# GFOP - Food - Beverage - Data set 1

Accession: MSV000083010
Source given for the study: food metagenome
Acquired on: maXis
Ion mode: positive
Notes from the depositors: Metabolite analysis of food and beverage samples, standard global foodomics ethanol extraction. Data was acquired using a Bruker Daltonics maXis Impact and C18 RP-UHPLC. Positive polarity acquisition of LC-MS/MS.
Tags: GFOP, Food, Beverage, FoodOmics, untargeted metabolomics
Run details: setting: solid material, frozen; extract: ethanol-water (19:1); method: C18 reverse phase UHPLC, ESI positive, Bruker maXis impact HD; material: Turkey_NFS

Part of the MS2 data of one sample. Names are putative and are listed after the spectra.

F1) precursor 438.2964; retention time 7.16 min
[(98.9829, 3) = H4O4P+|(155.0098, 5) = C3H8O5P+|(266.2824, 100) = C18H36N+|(267.2869, 13)|(268.2946, 4)|(284.2919, 19) = C18H38NO+|(285.3034, 5)|(364.2577, 5)|(438.3022, 3)]
F2) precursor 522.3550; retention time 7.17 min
[(86.0966, 3)|(104.1063, 17) = C5H14NO+|(124.9983, 5) = C2H6O4P+|(184.0714, 100) = C5H15NO4P+|(185.0746, 7)|(258.1081, 3)|(339.2882, 5) = C21H39O3+|(504.3436, 5) = C26H51NO6P+|(505.3459, 2)|(522.3558, 24) = C26H53NO7P+ precursor]
F3) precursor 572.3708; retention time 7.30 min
[(86.0958, 4) = C5H12N+|(104.1065, 21) = C5H14NO+|(124.9981, 6) = C2H6O4P+|(184.0717, 100) = C5H15NO4P+|(185.0739, 6)|(258.1074, 3)|(389.3070, 3)|(554.3569, 5) = C30H53NO6P+|(572.3705, 22) = C30H55NO7P+ precursor]
F4) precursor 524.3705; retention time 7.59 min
[(86.0947, 6)|(98.9828, 5) = H4O4P+|(124.9364, 5)|(124.9995, 7) = C2H6O4P+|(167.9753, 7)|(184.0724, 100) = C5H15NO4P+|(185.0728, 9)|(341.3051, 11) = C24H39N+•|(342.3095, 5)|(465.2337, 31)|(466.2383, 8)|(522.3732, 5)|(524.3718, 6) = C26H55NO7P+ precursor]
F5) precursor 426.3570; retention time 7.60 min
[(83.0853, 5) = C6H11+|(85.0276, 58) = C4H5O2+|(95.0861, 8)|(144.1019, 8)|(324.3278, 6)|(361.3224, 11)|(367.2841, 12)|(379.3318, 20)|(380.3336, 12)|(406.3040, 7)|(423.3597, 6)|(424.3604, 10)|(426.3577, 100) = C25H48NO4+ precursor]
F6) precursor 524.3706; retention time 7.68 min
[(86.0964, 3)|(104.1062, 20) = C5H14NO+|(124.9991, 7) = C2H6O4P+|(184.0717, 100) = C5H15NO4P+|(185.0748, 6)|(258.1090, 3)|(341.3030, 5) = C21H41O3+|(506.3611, 4)|(524.3694, 20) = C26H55NO7P+ precursor]
F7) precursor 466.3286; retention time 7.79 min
[(155.0091, 5) = C3H8O5P+|(294.3136, 100) = C20H40N+|(295.3174, 22)|(296.3199, 2)|(312.3256, 15)|(313.3254, 4)|(392.2945, 7)|(448.3143, 5) = C23H47NO5P+|(466.3253, 6) = C23H49NO6P+ precursor]
F8) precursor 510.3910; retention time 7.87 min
[(86.0962, 9)|(104.1061, 100) = C5H14NO+|(105.1072, 3)|(124.9993, 21) = C2H6O4P+|(166.0589, 10)|(181.0253, 11) = C5H10O5P+|(184.0716, 98) = C5H15NO4P+|(185.0763, 5)|(240.0969, 9) = C8H19NO5P+|(508.3765, 26)|(510.3904, 58) = C26H57NO6P+ precursor]
F9) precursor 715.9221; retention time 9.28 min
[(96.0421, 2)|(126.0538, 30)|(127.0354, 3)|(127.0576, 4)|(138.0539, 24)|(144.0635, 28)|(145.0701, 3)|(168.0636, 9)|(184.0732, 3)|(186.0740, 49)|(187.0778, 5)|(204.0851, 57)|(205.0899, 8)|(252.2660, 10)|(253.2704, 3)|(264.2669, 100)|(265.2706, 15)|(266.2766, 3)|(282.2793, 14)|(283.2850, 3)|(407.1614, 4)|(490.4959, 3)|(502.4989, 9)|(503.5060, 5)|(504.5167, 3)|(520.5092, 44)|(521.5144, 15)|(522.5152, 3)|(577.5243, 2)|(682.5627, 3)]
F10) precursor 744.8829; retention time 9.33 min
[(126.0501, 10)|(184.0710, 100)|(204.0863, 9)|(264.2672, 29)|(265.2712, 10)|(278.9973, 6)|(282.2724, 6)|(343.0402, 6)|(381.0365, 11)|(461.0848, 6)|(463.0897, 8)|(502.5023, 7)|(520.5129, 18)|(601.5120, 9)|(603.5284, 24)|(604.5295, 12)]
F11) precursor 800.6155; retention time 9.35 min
[(86.0955, 3)|(184.0719, 100) = C5H15NO4P+|(185.0739, 6)|(659.5976, 58)|(660.6038, 25)|(661.6021, 10)|(780.5519, 7)|(781.5589, 4)|(782.5627, 3)]
F12) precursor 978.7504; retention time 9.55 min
[(184.0714, 3)|(239.2349, 2)|(282.2786, 37) = C18H36NO+|(283.2811, 9)|(306.2774, 100) = C20H36NO+|(307.2798, 25)|(308.2916, 8) = C20H38NO+|(575.5038, 63) = C40H65NO+•|(576.5103, 21)|(577.5115, 8)|(599.5063, 16)|(600.5081, 14) = C35H71NO4P+|(601.5104, 3)|(814.6254, 2)]
F13) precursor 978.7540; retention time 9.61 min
[(263.2350, 2)|(282.2767, 30) = C18H36NO+|(283.2814, 6)|(306.2780, 100) = C20H36NO+|(307.2820, 19)|(308.2933, 8) = C20H38NO+|(575.5030, 52) = C40H65NO+•|(576.5062, 19)|(577.5197, 8)|(599.5053, 13)|(600.5073, 9) = C35H71NO4P+]
F14) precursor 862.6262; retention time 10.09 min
[(252.2672, 8) = C17H34N+|(256.2631, 2)|(264.2670, 100) = C18H34N+|(265.2698, 22)|(266.2738, 3)|(282.2785, 16) = C18H36NO+|(283.2819, 3)|(490.4995, 4)|(502.4992, 15)|(503.5023, 6)|(504.5060, 3)|(520.5085, 64)|(521.5126, 23)|(522.5181, 4)|(844.6161, 11)|(845.6198, 6)]
F15) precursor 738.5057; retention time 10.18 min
[(81.0687, 3)|(83.0859, 2)|(95.0848, 7) = C7H11+|(121.0996, 6) = C9H13+|(133.0987, 3)|(135.1138, 5)|(161.1316, 4)|(163.1463, 2)|(175.1487, 3)|(184.0724, 4)|(261.2230, 4)|(262.2202, 3)|(263.2350, 7) = C18H31O+|(304.2607, 4)|(306.2782, 7) = C20H36NO+|(335.2547, 3)|(337.2731, 3)|(597.4878, 100)|(598.4908, 49)|(599.4946, 10)|(600.5079, 2)|(601.5206, 13)|(602.5381, 2)]
F16) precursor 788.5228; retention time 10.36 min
[(91.0547, 4)|(93.0692, 3)|(95.0856, 4) = C7H11+|(97.0625, 2)|(117.0684, 3)|(119.0829, 3)|(123.1151, 2)|(131.0827, 4)|(133.0996, 4)|(135.1160, 3)|(145.1001, 2)|(159.1134, 2)|(184.0719, 100) = C5H15NO4P+|(185.0762, 5)|(201.1567, 2)|(203.1769, 5) = C15H23+|(269.2262, 2)|(330.2758, 3)|(335.2579, 2)|(337.2711, 2)|(354.2815, 3)|(361.2732, 17)|(362.2762, 6)|(601.5145, 10) = C39H69O4+|(602.5218, 6)|(603.5308, 3)|(647.5029, 82)|(648.5046, 46) = C39H71NO4P+|(649.5085, 9)|(785.5089, 2)|(786.5947, 3)]
F17) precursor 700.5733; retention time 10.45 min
[(252.2668, 13) = C17H34N+|(253.2701, 4)|(264.2673, 100) = C18H34N+|(265.2703, 19)|(266.2785, 3)|(282.2759, 16) = C18H36NO+|(283.2817, 3)|(502.4971, 5) = C34H64NO+|(504.5167, 2)|(520.5070, 17) = C34H66NO2+|(521.5134, 5)|(682.5607, 7)|(683.5673, 2)]
F18) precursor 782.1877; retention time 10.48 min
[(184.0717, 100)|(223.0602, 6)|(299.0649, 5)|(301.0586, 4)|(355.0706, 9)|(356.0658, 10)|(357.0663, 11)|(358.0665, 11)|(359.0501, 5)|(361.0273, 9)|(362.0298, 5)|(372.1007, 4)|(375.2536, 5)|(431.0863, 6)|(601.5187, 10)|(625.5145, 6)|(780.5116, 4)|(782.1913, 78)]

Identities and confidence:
F1 (438.2964): C21H44NO6P, seen as [M+H]+: LPE O-16:1.
F2 (522.3550): [M+H]+ of LPC 18:1, C26H52NO7P (rule-based lipid annotation). Double-bond position and branching are not determined.
F3 (572.3708): lysophosphatidylcholine; LPC 22:4; C30H54NO7P; [M+H]+.
F4 (524.3705): Ion formula C26H55NO7P+; adduct and structure open.
F5 (426.3570): [M+H]+ of CAR 18:1, C25H47NO4 (rule-based lipid annotation). The chain is known only by its carbons and double bonds.
F6 (524.3706): Lipid: LPC 18:0 (C26H54NO7P, [M+H]+).
F7 (466.3286): Ion C23H49NO6P+, likely [M+H]+ of C23H48NO6P; structure open. (p = 0.98).
Ranked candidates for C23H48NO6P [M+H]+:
  0.09 CCCCCCCCC=CCCCCCCCCNCCOP(=O)(O)OCC(O)CO (in silico)
  0.91 other
F8 (510.3910): C26H56NO6P, seen as [M+H]+: LPC O-18:0. Branching and the place of the chain on the backbone are not determined.
F9 (715.9221): Unassigned.
F10 (744.8829): No annotation.
F11 (800.6155): Ion formula C45H87NO8P+; adduct and structure open. (p = 1.00)
F12 (978.7504): Ion C57H105NO9P+, likely [M+H]+ of C57H104NO9P; structure open. (p = 0.98).
Ranked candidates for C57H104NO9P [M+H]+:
  0.45 CCCCCC=CCC=CCCCCCCCC(=O)NCCOP(=O)(O)OCC(COC(=O)CCCCCCCCCCCCCCC)OC(=O)CCCCCCCC=CCC=CCCCCC
  0.25 CCCCCC=CCC=CCCCCCCCC(=O)NCCOP(=O)(O)OCC(COC(=O)CCCCCCCC=CCC=CCCCCC)OC(=O)CCCCCCCCCCCCCCC
  0.30 other
F13 (978.7540): Ion C57H105NO9P+, likely [M+H]+ of C57H104NO9P; structure open. Class: Glycerophospholipids. (p = 0.97).
Ranked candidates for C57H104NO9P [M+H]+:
  0.45 CCCCCC=CCC=CCCCCCCCC(=O)NCCOP(=O)(O)OCC(COC(=O)CCCCCCCCCCCCCCC)OC(=O)CCCCCCCC=CCC=CCCCCC
  0.25 CCCCCC=CCC=CCCCCCCCC(=O)NCCOP(=O)(O)OCC(COC(=O)CCCCCCCC=CCC=CCCCCC)OC(=O)CCCCCCCCCCCCCCC
  0.30 other
F14 (862.6262): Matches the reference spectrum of Hex2Cer 18:1;O2/16:0: C46H87NO13, ion [M+H]+. Double-bond positions are not determined.
F15 (738.5057): Lipid: PE 36:5 (C41H72NO8P, [M+H]+). Sum composition; the individual chains are not resolved.
F16 (788.5228): Ion formula C45H75NO8P+; adduct and structure open. Class: Glycerophospholipids. (p = 0.92)
F17 (700.5733): Level 3: HexCer 18:1;O2/16:0 | C40H77NO8 | [M+H]+. Double-bond positions are not determined.
F18 (782.1877): Unknown.
